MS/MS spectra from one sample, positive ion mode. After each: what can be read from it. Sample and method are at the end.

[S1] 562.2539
large: m/z 171.0752 [C7H11N2O3+] / 183.1483 [C10H19N2O+] / 211.1432 [C11H19N2O2+] / 219.0797 / 316.1862 [C14H26N3O5+]
medium: m/z 184.1523 / 212.1469 / 219.1338 [C9H19N2O4+] / 247.0748 / 317.1890 / 344.1265 [C14H22N3O5S+]
small: m/z 153.0652 / 159.0588 / 201.1218 / 220.0843 / 229.0631 / 248.0781 / 298.1748 / 345.1284
What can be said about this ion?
Likely formula C23H39N5O9S ([M+H]+, ion C23H40N5O9S+). Likely class: Polypeptides. Estimated probability 0.98. Retention 2.9 min.
Chance of each structure for C23H39N5O9S [M+H]+: CCC(C)C(NC(=O)C1CCCN1C(=O)C(CCSC)NC(=O)C(N)CC(=O)O)C(=O)NC(CO)C(=O)O (in silico) 0.11 | CSCCC(NC(=O)C(N)CC(=O)O)C(=O)N1CCCC1C(=O)NC(CC(C)C)C(=O)NC(CO)C(=O)O (in silico) 0.06 | not listed 0.83

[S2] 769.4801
large: m/z 215.1385 [C10H19N2O3+] / 272.1604 / 385.2446
medium: m/z 216.1414 / 386.2477
small: m/z 155.0800 [C7H11N2O2+] / 169.1339 / 268.1649 [C13H22N3O3+] / 273.1631 / 339.2392 / 367.2336
Identity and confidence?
Ion formula C36H65N8O10+; adduct and structure open. Likely class: Polypeptides. Estimated probability 0.99. Retention 2.9 min.

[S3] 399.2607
large: m/z 229.1539 [C11H21N2O3+]
medium: m/z 139.0854 [C7H11N2O+] / 143.1161 [C7H15N2O+] / 183.1488 [C10H19N2O+] / 215.1386 [C10H19N2O3+] / 230.1570
small: m/z 86.0940 / 127.1211 / 129.1008 / 167.0811 / 183.1120 / 284.1570
Best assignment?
Likely formula C19H34N4O5 ([M+H]+, ion C19H35N4O5+). Estimated probability 0.99. Retention 3.0 min.
Chance of each structure for C19H34N4O5 [M+H]+: CCC(C)C(NC(=O)C1CCCN1C(=O)C(NC(=O)C(C)N)C(C)C)C(=O)O 0.18 | not listed 0.82

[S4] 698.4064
large: m/z 183.1482 [C10H19N2O+] / 211.1436 [C11H19N2O2+] / 217.1174 / 268.1655 / 294.1809 [C15H24N3O3+] / 312.1915 / 318.1659 / 482.2971 / 528.3029
medium: m/z 143.1170 [C7H15N2O+] / 171.1120 [C8H15N2O2+] / 199.1079 [C9H15N2O3+] / 212.1470 / 215.1384 [C10H19N2O3+] / 218.1204 / 313.1949 / 319.1690 / 365.2178 / 381.2502 / 383.2292 / 483.3005 / 510.2927 / 529.3063 / 698.4088 [precursor]
small: m/z 184.1508 / 228.1712 / 269.1677 / 284.1978 / 295.1849 / 300.1559 / 353.2569 / 384.2323 / 454.3019 / 464.2861 / 511.2958 / 530.3068
What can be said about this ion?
Likely formula C32H55N7O10 ([M+H]+, ion C32H56N7O10+). Likely class: Polypeptides. Estimated probability 0.99. Retention 3.1 min.

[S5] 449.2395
large: m/z 279.1341
medium: m/z 143.1172 [C7H15N2O+] / 182.0810 [C9H12NO3+] / 280.1375
small: m/z 110.0691 / 136.0738 / 233.1311
What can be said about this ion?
Likely formula C22H32N4O6 ([M+H]+, ion C22H33N4O6+). Likely class: Polypeptides. Estimated probability 1.00. Retention 2.8 min.
Chance of each structure for C22H32N4O6 [M+H]+: CCC(C)C(NC(=O)CN)C(=O)N1CCCC1C(=O)NC(Cc1ccc(O)cc1)C(=O)O (in silico) 0.17 | CC(N)C(=O)NC(C(=O)N1CCCC1C(=O)NC(Cc1ccc(O)cc1)C(=O)O)C(C)C (in silico) 0.03 | CC(C)CC(NC(=O)CN)C(=O)N1CCCC1C(=O)NC(Cc1ccc(O)cc1)C(=O)O (in silico) 0.03 | not listed 0.77

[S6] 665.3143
large: m/z 203.1016 / 229.1175 / 300.1547 [C13H22N3O5+]
medium: m/z 136.0733 / 201.1223 [C9H17N2O3+] / 204.1038 / 207.1109 [C11H15N2O2+] / 215.1383 [C10H19N2O3+] / 230.1210 / 301.1591 / 366.1669 / 435.2228 / 463.2177
small: m/z 272.1588 [C12H22N3O4+] / 314.1699 / 347.1618 / 397.2085 / 417.2133 / 418.1999 / 436.2287 / 464.2245 / 622.0256 / 665.3098 [precursor]
Best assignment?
Likely formula C30H44N6O11 ([M+H]+, ion C30H45N6O11+). Likely class: Polypeptides. Estimated probability 0.97. Retention 2.9 min.
Chance of each structure for C30H44N6O11 [M+H]+: CC(C)CC(N)C(=O)NC(CC(=O)O)C(=O)NC(C)C(=O)NC(Cc1ccc(O)cc1)C(=O)N1CCCC1C(=O)NC(CO)C(=O)O (in silico) 0.17 | not listed 0.83

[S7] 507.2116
large: m/z 104.0516 [C4H10NS+] / 132.1018 [C6H14NO2+] / 188.0739 [C8H14NO2S+] / 201.1236 [C9H17N2O3+] / 233.0966 / 245.0769 / 247.1301 / 261.0903
medium: m/z 86.0958 [C5H12N+] / 102.0535 [C4H8NO2+] / 110.0698 [C5H8N3+] / 129.0993 / 136.0759 [C8H10NO+] / 169.1332 [C9H17N2O+] / 170.0641 / 181.0619 [C5H13N2O3S+] / 187.1085 / 189.0759 / 198.0587 / 199.0723 [C5H15N2O4S+] / 202.1296 / 212.0911 [C10H14NO4+] / 215.0829 / 216.0676 [C9H14NO3S+] / 217.0843 [C13H13O3+] / 223.1526 / 227.0676 / 229.1165 [C10H17N2O4+] / 234.0996 / 248.1289 / 262.0955 / 358.1595 / 376.1186
small: m/z 217.1192 / 376.1727 / 377.1238
Annotation?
Likely formula C20H34N4O9S ([M+H]+, ion C20H35N4O9S+). Likely class: Polypeptides. Estimated probability 0.99. Retention 2.8 min.
Chance of each structure for C20H34N4O9S [M+H]+: CSCCC(N)C(=O)NC(CCC(=O)O)C(=O)NC(CC(=O)O)C(=O)NC(CC(C)C)C(=O)O (in silico) 0.10 | CCC(C)C(NC(=O)C(CC(=O)O)NC(=O)C(CCC(=O)O)NC(=O)C(N)CCSC)C(=O)O (in silico) 0.05 | not listed 0.85

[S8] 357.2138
large: m/z 84.0786 / 115.0856 [C5H11N2O+] / 129.1012 [C6H13N2O+] / 130.0481 / 148.0584 / 198.1235 [C9H16N3O2+] / 210.1593 [C11H20N3O+] / 226.1199 / 228.1707 [C11H22N3O2+]
medium: m/z 84.0435 [C4H6NO+] / 86.0948 [C5H12N+] / 101.0699 [C4H9N2O+] / 102.0535 [C4H8NO2+] / 129.0641 [C5H9N2O2+] / 130.1043 / 181.1320 [C10H17N2O+] / 183.1486 [C10H19N2O+] / 195.1134 [C10H15N2O2+] / 196.1439 [C10H18N3O+] / 197.1278 [C10H17N2O2+] / 200.1739 [C10H22N3O+] / 201.1226 [C9H17N2O3+] / 209.0919 [C10H13N2O3+] / 211.1649 / 214.1557 / 227.1209 / 243.1344 [C11H19N2O4+] / 247.1284 [C10H19N2O5+] / 261.1441 [C11H21N2O5+ (loss of C5H8N2)] / 294.1821 [C15H24N3O3+ (loss of CH5NO2)] / 308.1952 / 310.2246 / 311.2052 [C15H27N4O3+ (loss of CH2O2)] / 325.2239 / 339.2032 [C16H27N4O4+ (loss of H2O)] / 342.2475
What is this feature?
Likely formula C16H28N4O5 ([M+H]+, ion C16H29N4O5+). Estimated probability 0.90. Retention 2.8 min.
Chance of each structure for C16H28N4O5 [M+H]+: Pro-Gln-Ile, CCC(C)C(NC(=O)C(CCC(N)=O)NC(=O)C1CCCN1)C(=O)O 0.17 | not listed 0.83

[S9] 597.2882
large: m/z 229.1540 [C11H21N2O3+]
medium: m/z 101.0691 / 181.0971 [C9H13N2O2+] / 183.1482 [C10H19N2O+] / 209.0923 [C10H13N2O3+] / 213.0877 / 230.1566 / 241.0815 / 258.1086 / 369.1410 [C15H21N4O7+]
small: m/z 84.0421 / 132.1012 / 167.0802 / 195.0760 [C9H11N2O3+] / 240.0979 / 314.1695 / 339.2003 / 352.1115 / 370.1407 / 403.1625
Best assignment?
Likely formula C26H40N6O10 ([M+H]+, ion C26H41N6O10+). Estimated probability 0.94. Retention 3.1 min.
Chance of each structure for C26H40N6O10 [M+H]+: CCC(C)C(NC(=O)C1CCCN1C(=O)C(CCC(N)=O)NC(=O)C(CCC(=O)O)NC(=O)C1CCC(=O)N1)C(=O)O (in silico) 0.11 | CC(C)CC(NC(=O)C1CCCN1C(=O)C(CCC(N)=O)NC(=O)C(CCC(=O)O)NC(=O)C1CCC(=O)N1)C(=O)O (in silico) 0.03 | not listed 0.86

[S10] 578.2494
large: m/z 127.0848 / 132.1003 [C6H14NO2+] / 175.0892 [C7H15N2OS+] / 183.1485 [C10H19N2O+] / 203.0845 / 217.1286 [C8H17N4O3+] / 245.0756 [C9H13N2O6+] / 247.1291 [C10H19N2O5+]
medium: m/z 104.0506 / 110.0698 [C5H8N3+] / 128.0888 / 171.0749 [C7H11N2O3+] / 176.0911 / 181.0606 [C8H9N2O3+] / 199.0699 [C8H11N2O4+] / 201.1220 [C9H17N2O3+] / 211.1427 [C11H19N2O2+] / 217.0820 [C8H13N2O5+] / 226.1188 / 227.0676 / 229.1168 [C10H17N2O4+] / 233.0944 / 244.1284 [C10H18N3O4+] / 245.1265 [C14H17N2O2+] / 261.0901 / 312.1557 / 314.1682 / 330.2029 / 331.1609 / 332.1284 / 358.1620 / 376.1166 [C14H22N3O7S+] / 376.1710 / 428.2135 / 429.2176 / 447.1537
Identity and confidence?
Likely formula C23H39N5O10S ([M+H]+, ion C23H40N5O10S+). Estimated probability 0.98. Retention 3.1 min.

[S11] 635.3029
large: m/z 136.0745 [C8H10NO+] / 181.0966 [C9H13N2O2+] / 209.0917 [C10H13N2O3+] / 215.1385 [C10H19N2O3+] / 292.1293 / 421.1715 [C19H25N4O7+]
medium: m/z 118.0843 / 137.0769 / 182.0989 / 203.0991 / 216.1412 / 217.1181 / 244.1273 [C10H18N3O4+] / 258.1068 [C10H16N3O5+] / 264.1334 [C13H18N3O3+] / 275.1026 / 293.1337 / 326.1697 [C15H24N3O5+] / 341.1828 / 344.1815 / 404.1429 [C19H22N3O7+] / 422.1730
small: m/z 119.0463 / 175.0887 / 181.0637 [C13H9O+] / 240.0955 / 241.0801 / 247.1060 / 258.0766 / 265.1363 / 276.1069 / 314.1721 / 327.1757 / 332.1465 / 345.1842 / 635.3010 [precursor]
Identity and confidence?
Likely formula C29H42N6O10 ([M+H]+, ion C29H43N6O10+). Likely class: Carboxylic acids and derivatives. Estimated probability 0.97. Retention 2.8 min.
Chance of each structure for C29H42N6O10 [M+H]+: CC(C)C(NC(=O)C1CCCN1C(=O)C(CCC(=O)O)NC(=O)C(CCC(N)=O)NC(=O)C(N)Cc1ccc(O)cc1)C(=O)O (in silico) 0.23 | not listed 0.77

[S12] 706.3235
large: m/z 331.1622 / 428.2140
medium: m/z 226.1186 [C10H16N3O3+] / 251.1208 / 279.1161 / 323.1711 / 429.2165
small: m/z 195.1116 / 216.0982 / 217.0811 / 234.1092 / 332.1623 / 341.1824 / 430.2233 / 706.3208 [precursor]
What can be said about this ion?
Likely formula C32H47N7O9S ([M+H]+, ion C32H48N7O9S+). Likely class: Polypeptides. Estimated probability 0.99. Retention 3.1 min.
Chance of each structure for C32H47N7O9S [M+H]+: CSCCC(N)C(=O)NC(Cc1ccccc1)C(=O)N1CCCC1C(=O)N1CCCC1C(=O)NC(CCC(N)=O)C(=O)NC(CO)C(=O)O (in silico) 0.21 | not listed 0.79

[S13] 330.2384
large: m/z 86.0947 [C5H12N+] / 183.1160 [C14H15+] / 185.1635 [C10H21N2O+] / 217.1538 [C10H21N2O3+]
medium: m/z 84.0788 / 110.0714 [C5H8N3+] / 118.0859 [C5H12NO2+] / 120.0787 / 127.0845 / 129.1004 [C6H13N2O+] / 130.1039 / 146.0626 / 171.1470 [C9H19N2O+] / 186.1673 / 198.1243 / 213.1576 [C11H21N2O2+] / 218.1610 / 221.1104 / 226.1189 / 229.1551 [C11H21N2O3+] / 237.0871
small: m/z 85.0823 / 104.0526 / 116.0679 / 121.0393 [C6H5N2O+] / 130.0596 / 136.0708 / 152.1053 [C9H14NO+] / 195.1150 / 209.0616 / 214.1609 / 216.1263 / 239.1448 / 244.1687 / 248.1275 / 312.1472
Annotation?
Likely formula C16H31N3O4 ([M+H]+, ion C16H32N3O4+). Estimated probability 0.99. Retention 2.8 min.
Chance of each structure for C16H31N3O4 [M+H]+: Ile-Val-Val, CCC(C)C(N)C(=O)NC(C(=O)NC(C(=O)O)C(C)C)C(C)C 0.19 | Leu-Val-Val, CC(C)CC(N)C(=O)NC(C(=O)NC(C(=O)O)C(C)C)C(C)C 0.18 | not listed 0.63

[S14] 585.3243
large: m/z 197.1284 [C10H17N2O2+] / 199.1065 [C9H15N2O3+] / 226.1174 [C10H16N3O3+] / 227.1019 / 229.1166 / 344.1809 / 486.2543 [C21H36N5O8+ (loss of C5H9NO)] / 585.3224 [precursor]
medium: m/z 86.0950 [C5H12N+] / 101.0690 / 131.1164 [C6H15N2O+] / 148.0607 / 169.1341 [C9H17N2O+] / 183.1464 / 198.1223 [C9H16N3O2+] / 200.1082 / 208.0975 [C11H14NO3+] / 214.1524 / 217.1157 / 225.1236 [C11H17N2O3+] / 228.1038 / 230.1207 / 242.1488 [C11H20N3O3+] / 245.1122 / 247.1269 / 325.1872 [C15H25N4O4+] / 326.1805 / 339.2029 [C16H27N4O4+] / 345.1849 / 371.1922 [C16H27N4O6+] / 438.2707 / 469.2310 / 487.2567
small: m/z 209.0923 [C10H13N2O3+] / 244.1306 / 341.1844
What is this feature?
Likely formula C26H44N6O9 ([M+H]+, ion C26H45N6O9+). Estimated probability 0.99. Retention 3.1 min.

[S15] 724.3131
large: m/z 185.0910 [C8H13N2O3+] / 217.0804 / 253.1174 / 288.1180 / 314.1488 [C17H20N3O3+] / 428.2123 / 437.2009 / 438.2041 / 724.3097 [precursor]
medium: m/z 120.0787 / 157.0961 [C7H13N2O2+] / 167.0800 [C8H11N2O2+] / 169.0951 / 207.1113 [C11H15N2O2+] / 235.1066 [C12H15N2O3+] / 244.1284 / 256.1274 / 312.1162 / 322.1381 / 332.1589 / 340.1482 / 385.1718 / 419.1923 / 429.2174 / 454.1919 / 472.2021 / 508.2383 / 509.2405 / 601.2585 / 619.2684 [C28H39N6O10+]
small: m/z 189.0856 [C7H13N2O4+] / 238.1179 [C11H16N3O3+] / 304.1641 / 331.1627 / 573.2634 / 706.2964 [C31H44N7O12+ (loss of H2O)]
Best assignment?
Likely formula C31H45N7O13 ([M+H]+, ion C31H46N7O13+). Likely class: Polypeptides. Estimated probability 0.91. Retention 3.0 min.
Chance of each structure for C31H45N7O13 [M+H]+: CC(NC(=O)C(CCC(=O)O)NC(=O)C(N)CO)C(=O)N1CCCC1C(=O)NC(CO)C(=O)NC(Cc1ccccc1)C(=O)NC(CO)C(=O)O (in silico) 0.16 | CC(NC(=O)C(CO)NC(=O)C(N)CCC(=O)O)C(=O)N1CCCC1C(=O)NC(CO)C(=O)NC(Cc1ccccc1)C(=O)NC(CO)C(=O)O (in silico) 0.04 | not listed 0.80

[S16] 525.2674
large: m/z 147.0745 / 244.1280 [C10H18N3O4+]
medium: m/z 227.1021 / 245.1304
small: m/z 130.0480 / 226.1171
What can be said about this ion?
Ion formula C23H37N6O8+; adduct and structure open. Likely class: Polypeptides. Estimated probability 0.93. Retention 3.0 min.

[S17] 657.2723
large: m/z 185.0911 [C8H13N2O3+] / 235.0920 / 332.1447
medium: m/z 157.0960 [C7H13N2O2+] / 314.1349 / 333.1470
small: m/z 167.0803 / 217.0809 / 296.1239 / 298.1391 / 334.1500 / 423.1849
Best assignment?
Ion formula C27H41N6O13+; adduct and structure open. Likely class: Peptidomimetics. Estimated probability 0.96. Retention 2.8 min.

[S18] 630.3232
large: m/z 244.1287 / 630.3220 [precursor]
medium: m/z 147.0753 [C5H11N2O3+] / 227.1023 / 240.1341 [C11H18N3O3+] / 245.1313 / 344.1805 / 369.1919 / 387.2025 / 391.1968
small: m/z 129.1009 / 222.1233 / 226.1182 / 337.1864 / 359.2059 / 392.1987 / 484.2548 / 504.2437 / 585.3210
What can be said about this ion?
Likely formula C30H43N7O8 ([M+H]+, ion C30H44N7O8+). Likely class: Polypeptides. Estimated probability 0.99. Retention 3.0 min.
Chance of each structure for C30H43N7O8 [M+H]+: NCCCCC(NC(=O)C1CCC(=O)N1)C(=O)NC(Cc1ccccc1)C(=O)N1CCCC1C(=O)NC(CCC(N)=O)C(=O)O (in silico) 0.23 | not listed 0.77

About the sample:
Sample origin: Staphylococcus aureus
Mass spectrometer: impact
Time: 3.75 h
Medium: CA-MHB
Strain: D592
Method: positive polarity, MS2
Data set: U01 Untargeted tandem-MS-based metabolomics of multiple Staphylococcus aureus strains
